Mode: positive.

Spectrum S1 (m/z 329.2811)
84.0814 (100, C5H10N+), 329.2798 (28, precursor), 240.2320 (22), 266.2476 (17, C17H32NO+), 130.0863 (13, C6H12NO2+), 147.1127 (7, C6H15N2O2+), 85.0846 (6), 81.0705 (6, C6H9+), 95.0859 (6, C7H11+), 138.1278 (6), 107.0859 (4, C8H11+), 267.2510 (4), 177.1636 (4), 109.1014 (3, C8H13+), 121.1015 (3, C9H13+), 241.2353 (3), 125.0962 (3)
Interpretation: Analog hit: FA 14:1 amide of lysine | [M+H]+ | delta -26.0157 | -C2H2. Ion C18H37N2O3+, neutral C18H36N2O3. The scaffold is a hypothesis. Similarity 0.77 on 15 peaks. Eluted at 4.3 min.

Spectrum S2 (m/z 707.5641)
365.2774 (100), 366.2806 (23), 307.2717 (23), 262.2140 (20, C15H29NNaO+), 126.0527 (19, C4H9NNaO2+), 240.2321 (11, C15H30NO+), 308.2751 (4), 263.2173 (3)
Interpretation: Composition C38H76N4NaO6+; not identified further. Class: Carboxylic acids and derivatives. Eluted at 4.3 min.

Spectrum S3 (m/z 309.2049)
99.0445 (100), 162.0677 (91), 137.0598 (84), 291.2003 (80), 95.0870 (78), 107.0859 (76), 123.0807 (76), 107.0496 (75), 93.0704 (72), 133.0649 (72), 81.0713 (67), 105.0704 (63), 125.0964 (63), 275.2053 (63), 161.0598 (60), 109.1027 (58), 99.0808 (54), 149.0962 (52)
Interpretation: Unknown. Eluted at 4.3 min.

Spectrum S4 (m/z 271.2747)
240.2321 (100, C15H30NO+), 254.2112 (55), 271.2740 (36, precursor), 241.2352 (21), 95.0860 (17, C7H11+), 109.1015 (13, C8H13+), 254.2476 (13, C16H32NO+), 159.0206 (11), 81.0705 (11, C6H9+), 133.1012 (10, C10H13+), 208.2058 (10, C14H26N+), 83.0861 (10, C6H11+), 99.0809 (9, C6H11O+), 93.0704 (8, C7H9+), 107.0859 (8, C8H11+), 161.0962 (7), 151.1118 (7), 121.1013 (7, C9H13+)
Interpretation: Likely formula C16H34N2O ([M+H]+, ion C16H35N2O+). Eluted at 4.4 min.
Possible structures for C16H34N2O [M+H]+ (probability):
  N-[3-(methylamino)propyl]dodecanamide, CCCCCCCCCCCC(=O)NCCCNC, p=0.25
  none of these, p=0.75

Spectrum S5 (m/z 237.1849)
151.1117 (100, C10H15O+), 163.0753 (87), 105.0339 (65, C7H5O+), 127.1120 (63, C8H15O+), 109.1016 (57, C8H13+), 81.0705 (56, C6H9+), 133.1012 (54, C10H13+), 107.0859 (52, C8H11+), 95.0860 (46, C7H11+), 220.1468 (43), 221.1534 (42, C14H21O2+), 237.1850 (40, precursor), 205.1224 (39), 93.0705 (37, C7H9+), 109.0652 (36, C7H9O+), 121.1014 (31, C9H13+), 105.0703 (27, C8H9+), 155.1088 (26)
Interpretation: Likely formula C15H24O2 ([M+H]+, ion C15H25O2+). Eluted at 4.4 min.
Possible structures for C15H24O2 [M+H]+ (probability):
  CC(C)=CCCC(C)C12C=CC(C)(CC1)OO2, p=0.22
  Geranyl tiglate, CC=C(C)C(=O)OCC=C(C)CCC=C(C)C, p=0.09
  CC(C)=CCCC(C)=CC(=O)OCC=C(C)C (in silico), p=0.03
  none of these, p=0.66

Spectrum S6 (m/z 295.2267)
177.1637 (100, C13H21+), 121.1014 (68, C9H13+), 95.0860 (55, C7H11+), 107.0859 (46, C8H11+), 81.0713 (42), 123.0806 (36), 109.1015 (35, C8H13+), 125.0962 (34), 93.0704 (34, C7H9+), 133.0648 (33, C9H9O+), 135.1169 (30, C10H15+), 149.1326 (28, C11H17+), 99.0445 (23, C5H7O2+), 277.2206 (23), 109.0652 (21, C7H9O+), 99.0809 (20, C6H11O+), 111.0821 (20), 119.0857 (19, C9H11+)
Interpretation: Likely formula C18H30O3 ([M+H]+, ion C18H31O3+). Eluted at 4.5 min.

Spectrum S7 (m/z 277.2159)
121.1014 (100, C9H13+), 95.0860 (80, C7H11+), 81.0705 (69, C6H9+), 177.1637 (68, C13H21+), 107.0859 (62, C8H11+), 109.1015 (55, C8H13+), 93.0703 (53, C7H9+), 125.0962 (52), 135.1168 (47, C10H15+), 105.0702 (45, C8H9+), 109.0651 (40, C7H9O+), 149.1325 (38, C11H17+), 175.1481 (34, C13H19+), 123.0805 (32), 119.0858 (32, C9H11+), 91.0547 (31, C7H7+), 133.1013 (31, C10H13+), 83.0861 (29, C6H11+)
Interpretation: Composition C18H29O2+; not identified further. Eluted at 4.5 min.

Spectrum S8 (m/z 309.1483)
309.1480 (100, precursor), 137.0597 (64, C8H9O2+), 162.0675 (64, C10H10O2+•), 133.0648 (51, C9H9O+), 235.0751 (51, C16H11O2+), 107.0495 (46, C7H7O+), 161.0596 (39, C10H9O2+), 267.1012 (22, C17H15O3+), 229.0857 (22, C14H13O3+), 185.0960 (21, C13H13O+), 147.0439 (21, C9H7O2+), 277.1219 (21, C19H17O2+), 147.0804 (19, C10H11O+), 255.1012 (18, C16H15O3+), 163.0748 (16, C10H11O2+), 105.0702 (15, C8H9+), 249.1270 (14, C18H17O+), 131.0493 (14, C9H7O+)
Interpretation: Composition C20H21O3+; not identified further. Eluted at 4.5 min.

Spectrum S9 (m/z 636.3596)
227.1276 (100, C12H19O4+), 189.1121 (62, C9H17O4+), 125.0963 (56), 431.2274 (35, C21H35O9+), 97.1016 (29, C7H13+), 213.1153 (26, C14H15NO+•), 413.2165 (25, C21H33O8+), 95.0860 (23, C7H11+), 83.0861 (21, C6H11+), 415.2319 (20, C21H35O8+), 555.3149 (20, C29H47O10+), 228.1349 (17), 245.1380 (17, C12H21O5+), 385.2212 (17, C20H33O7+), 109.1015 (16, C8H13+), 171.1016 (16, C9H15O3+), 175.0965 (15, C8H15O4+), 107.0860 (15, C8H11+)
Interpretation: Composition C30H54NO13+; not identified further. Eluted at 4.5 min.

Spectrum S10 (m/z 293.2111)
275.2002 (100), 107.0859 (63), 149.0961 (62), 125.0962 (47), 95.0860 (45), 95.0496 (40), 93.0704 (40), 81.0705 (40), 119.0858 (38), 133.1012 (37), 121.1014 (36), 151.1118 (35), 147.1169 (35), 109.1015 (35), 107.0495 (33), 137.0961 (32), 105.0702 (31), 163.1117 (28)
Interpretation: No annotation. Eluted at 4.6 min.

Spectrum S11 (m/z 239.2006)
211.2056 (100, C14H27O+), 95.0860 (88, C7H11+), 81.0705 (71, C6H9+), 109.1015 (51, C8H13+), 203.1794 (34, C15H23+), 97.1017 (29, C7H13+), 123.1170 (27, C9H15+), 163.0753 (25), 105.0339 (24), 83.0861 (23, C6H11+), 212.2091 (21), 221.1898 (20, C15H25O+), 121.1014 (19, C9H13+), 147.1168 (19), 133.1012 (18), 107.0859 (18, C8H11+), 119.0858 (14, C9H11+), 137.0961 (14, C9H13O+)
Interpretation: Composition C15H27O2+; not identified further. Eluted at 4.6 min.

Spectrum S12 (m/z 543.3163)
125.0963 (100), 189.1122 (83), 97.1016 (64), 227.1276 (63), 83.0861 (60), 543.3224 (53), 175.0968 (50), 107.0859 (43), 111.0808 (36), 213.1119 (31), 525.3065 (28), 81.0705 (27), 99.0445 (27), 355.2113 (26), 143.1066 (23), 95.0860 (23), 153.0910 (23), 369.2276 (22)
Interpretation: Unknown. Eluted at 4.6 min.

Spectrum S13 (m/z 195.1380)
109.1015 (100, C8H13+), 149.1325 (50, C11H17+), 111.0808 (41, C7H11O+), 95.0860 (40, C7H11+), 167.1431 (39, C11H19O+), 139.0753 (32, C8H11O2+), 195.1409 (29), 125.0963 (27), 107.0859 (26, C8H11+), 93.0703 (25, C7H9+), 81.0713 (19), 151.1483 (18, C11H19+), 123.1170 (16, C9H15+), 121.1015 (15, C9H13+), 135.1168 (14, C10H15+), 133.1029 (12), 89.0603 (12), 113.9641 (11)
Interpretation: Likely formula C12H18O2 ([M+H]+, ion C12H19O2+). Eluted at 4.7 min.

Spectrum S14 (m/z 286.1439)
201.0546 (100, C12H9O3+), 286.1436 (80, precursor), 240.2320 (28), 135.0441 (17, C8H7O2+), 202.0579 (15), 241.2356 (8), 112.0761 (7, C6H10NO+), 95.0860 (7), 81.0705 (6), 88.0763 (6), 109.1015 (6), 171.0441 (5, C11H7O2+), 268.2273 (5), 107.0860 (4), 173.0602 (4, C11H9O2+), 267.1960 (4), 115.0543 (3, C9H7+), 93.0705 (3)
Interpretation: [M+H]+ of C17H19NO3. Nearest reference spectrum Piperine, O=C(C=CC=Cc1ccc2c(c1)OCO2)N1CCCCC1; the fit is partial, so an isomer is as likely. (Alkaloids and derivatives). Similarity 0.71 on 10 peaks. Eluted at 4.7 min.

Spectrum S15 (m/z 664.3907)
227.1275 (100, C12H19O4+), 125.0963 (45), 189.1120 (42, C9H17O4+), 133.1013 (33, C10H13+), 441.2490 (32, C23H37O8+), 97.1017 (30, C7H13+), 415.2320 (28, C21H35O8+), 253.1429 (26, C14H21O4+), 184.0735 (25, C9H12O4+•), 459.2595 (23, C23H39O9+), 151.1117 (23, C10H15O+), 245.1423 (21, C15H19NO2+•), 107.0859 (21, C8H11+), 228.1311 (19), 230.2480 (19, C14H32NO+), 109.1016 (18, C8H13+), 397.2205 (16), 423.2393 (14)
Interpretation: Composition C32H58NO13+; not identified further. Eluted at 4.7 min.

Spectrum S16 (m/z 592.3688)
189.1120 (100, C9H17O4+), 227.1276 (95, C12H19O4+), 125.0962 (90), 387.2374 (65, C20H35O7+), 97.1016 (55, C7H13+), 369.2269 (47, C20H33O6+), 415.2322 (34, C21H35O8+), 245.1381 (29, C12H21O5+), 539.3211 (29, C29H47O9+), 557.3319 (25, C29H49O10+), 171.1014 (24, C9H15O3+), 107.0859 (17, C8H11+), 388.2409 (16), 153.0909 (15, C9H13O2+), 228.1310 (14), 83.0861 (14, C6H11+), 370.2304 (13), 397.2217 (12)
Interpretation: Likely formula C29H50O11 ([M+NH4]+, ion C29H54NO11+). Eluted at 4.8 min.

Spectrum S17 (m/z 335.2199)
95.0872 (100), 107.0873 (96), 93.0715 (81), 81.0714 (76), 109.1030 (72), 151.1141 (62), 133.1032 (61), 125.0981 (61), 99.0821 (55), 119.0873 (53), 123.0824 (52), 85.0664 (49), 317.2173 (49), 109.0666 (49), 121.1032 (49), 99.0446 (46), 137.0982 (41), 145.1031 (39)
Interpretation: No confident match or formula. Eluted at 4.8 min.

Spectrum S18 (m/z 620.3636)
227.1276 (100, C12H19O4+), 415.2322 (61, C21H35O8+), 189.1121 (51, C9H17O4+), 397.2219 (51, C21H33O7+), 125.0962 (49), 97.1016 (31, C7H13+), 567.3162 (19, C30H47O10+), 416.2356 (18), 153.0910 (17, C9H13O2+), 171.1014 (17, C9H15O3+), 585.3265 (16, C30H49O11+), 228.1310 (14), 398.2249 (13), 245.1380 (12, C12H21O5+), 379.2112 (9), 107.0859 (9, C8H11+), 568.3193 (8), 549.3055 (8, C30H45O9+)
Interpretation: Best ion formula, uncertain: C30H54NO12+. Eluted at 4.9 min.

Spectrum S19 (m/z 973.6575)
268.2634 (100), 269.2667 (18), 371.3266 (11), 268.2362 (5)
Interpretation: Unassigned. Eluted at 4.9 min.

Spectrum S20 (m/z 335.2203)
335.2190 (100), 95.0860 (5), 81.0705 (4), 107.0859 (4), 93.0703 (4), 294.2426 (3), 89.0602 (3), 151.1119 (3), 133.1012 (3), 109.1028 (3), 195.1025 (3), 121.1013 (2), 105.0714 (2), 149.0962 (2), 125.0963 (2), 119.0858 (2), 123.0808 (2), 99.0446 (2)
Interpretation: Not annotated. Eluted at 4.9 min.

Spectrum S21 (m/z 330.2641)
81.0705 (100, C6H9+), 277.2160 (83, C18H29O2+), 109.1015 (77, C8H13+), 173.1174 (72, C9H17O3+), 93.0704 (70, C7H9+), 95.0860 (64, C7H11+), 139.1118 (50, C9H15O+), 107.0859 (45, C8H11+), 83.0861 (42, C6H11+), 121.1013 (42, C9H13+), 295.2267 (42, C18H31O3+), 155.1066 (35, C9H15O2+), 135.1169 (33, C10H15+), 119.0858 (33, C9H11+), 97.1017 (33, C7H13+), 133.1013 (31, C10H13+), 79.0548 (31, C6H7+), 149.1325 (31, C11H17+)
Interpretation: Likely formula C18H32O4 ([M+NH4]+, ion C18H36NO4+). Eluted at 4.9 min.

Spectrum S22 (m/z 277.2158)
277.2159 (100, precursor), 93.0704 (52, C7H9+), 95.0860 (50, C7H11+), 81.0705 (49, C6H9+), 107.0859 (47, C8H11+), 121.1014 (40, C9H13+), 135.1169 (34, C10H15+), 109.1015 (31, C8H13+), 79.0549 (25, C6H7+), 149.1325 (25, C11H17+), 133.1013 (24, C10H13+), 105.0702 (23, C8H9+), 147.1168 (22, C11H15+), 119.0858 (21, C9H11+), 181.1223 (18, C11H17O2+), 151.1117 (18, C10H15O+), 149.0960 (18, C10H13O+), 91.0548 (18, C7H7+)
Interpretation: Composition C18H29O2+; not identified further. Eluted at 4.9 min.

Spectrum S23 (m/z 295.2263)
277.2159 (100, C18H29O2+), 81.0705 (74, C6H9+), 95.0860 (67, C7H11+), 93.0704 (54, C7H9+), 295.2265 (53, precursor), 107.0859 (48, C8H11+), 121.1014 (43, C9H13+), 109.1015 (43, C8H13+), 99.0809 (41, C6H11O+), 125.0963 (40), 97.1016 (40, C7H13+), 133.1012 (36, C10H13+), 83.0861 (36, C6H11+), 151.1117 (34, C10H15O+), 135.1168 (33, C10H15+), 79.0549 (31, C6H7+), 111.0807 (31, C7H11O+), 279.2363 (29)
Interpretation: Composition C18H31O3+; not identified further. Eluted at 5.0 min.

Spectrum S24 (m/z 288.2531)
106.0867 (100, C4H12NO2+), 88.0763 (51, C4H10NO+), 227.2004 (19, C14H27O2+), 288.2532 (19, precursor), 95.0860 (11, C7H11+), 109.1015 (6, C8H13+), 107.0911 (5), 81.0713 (5), 271.1736 (4), 211.2056 (4), 226.2162 (4), 123.1171 (4), 83.0862 (4, C6H11+), 228.2048 (4), 121.1014 (3)
Interpretation: C16H33NO3, [M+H]+: Lauryl diethanolamide or an isomer (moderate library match). CCCCCCCCCCCC(=O)N(CCO)CCO Branching and double-bond position are not determined by this spectrum. (Lipids and lipid-like molecules / Fatty Acyls). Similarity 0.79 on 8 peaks. Eluted at 5.0 min.

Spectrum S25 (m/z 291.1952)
291.1957 (100, precursor), 151.1117 (37, C10H15O+), 99.0809 (36, C6H11O+), 95.0861 (35, C7H11+), 107.0872 (30), 81.0705 (29, C6H9+), 149.0962 (29, C10H13O+), 93.0704 (27, C7H9+), 137.0961 (27, C9H13O+), 131.0856 (27, C10H11+), 273.1895 (26), 163.1117 (26, C11H15O+), 275.2050 (26), 109.1016 (25, C8H13+), 119.0858 (24, C9H11+), 121.1028 (23), 123.0807 (22), 95.0496 (22, C6H7O+)
Interpretation: Composition C18H27O3+; not identified further. Eluted at 5.0 min.

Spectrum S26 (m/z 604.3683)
227.1277 (100, C12H19O4+), 125.0963 (61), 189.1121 (53, C9H17O4+), 399.2379 (36, C21H35O7+), 97.1017 (33, C7H13+), 569.3311 (28, C30H49O10+), 397.2217 (24, C21H33O7+), 213.1119 (23, C11H17O4+), 109.1016 (22, C8H13+), 107.0859 (22, C8H11+), 415.2315 (21), 83.0861 (20, C6H11+), 228.1311 (16), 153.0931 (14), 383.2054 (14), 95.0860 (14, C7H11+), 81.0705 (13, C6H9+), 245.1421 (13, C15H19NO2+•)
Interpretation: Likely formula C30H50O11 ([M+NH4]+, ion C30H54NO11+). Class: Glycerolipids. Eluted at 5.0 min.

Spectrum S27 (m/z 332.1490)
149.0597 (100, C9H9O2+), 150.0629 (12), 105.0338 (11, C7H5O+ benzoyl)
Interpretation: [M+NH4]+ of C18H18O5: Diethylene glycol dibenzoate, O=C(OCCOCCOC(=O)c1ccccc1)c1ccccc1. Class: Benzene and substituted derivatives. Eluted at 5.0 min.
Possible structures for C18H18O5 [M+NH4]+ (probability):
  Diethylene glycol dibenzoate, O=C(OCCOCCOC(=O)c1ccccc1)c1ccccc1, p=0.97
  none of these, p=0.03

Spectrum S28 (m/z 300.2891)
300.2896 (100, precursor), 226.2165 (59, C14H28NO+), 104.0710 (24, C4H10NO2+), 120.1022 (4, C5H14NO2+), 85.1017 (3, C6H13+), 282.2791 (3, C18H36NO+), 95.0861 (2)
Interpretation: Composition C18H38NO2+; not identified further. Eluted at 5.1 min.

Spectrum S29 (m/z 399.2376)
109.1015 (100, C8H13+), 125.0963 (75), 399.2378 (71, precursor), 97.1017 (64, C7H13+), 189.1122 (55, C9H17O4+), 227.1279 (47, C12H19O4+), 83.0861 (28, C6H11+), 107.0860 (28, C8H11+), 81.0705 (27, C6H9+), 95.0860 (21, C7H11+), 173.1174 (18, C9H17O3+), 93.0704 (18, C7H9+), 282.2791 (15), 171.1016 (14, C9H15O3+), 119.0871 (13), 111.0808 (12, C7H11O+), 79.0549 (12, C6H7+), 155.1065 (12, C9H15O2+)
Interpretation: Composition C21H35O7+; not identified further. May be an in-source fragment. Eluted at 5.1 min.

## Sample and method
Listed for the study as a whole: Homo sapiens, environmental samples
MS platform: Orbitrap (Q-Exactive)
Study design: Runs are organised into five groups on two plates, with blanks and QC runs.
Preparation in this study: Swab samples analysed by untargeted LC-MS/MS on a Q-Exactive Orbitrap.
Material: swab
Repository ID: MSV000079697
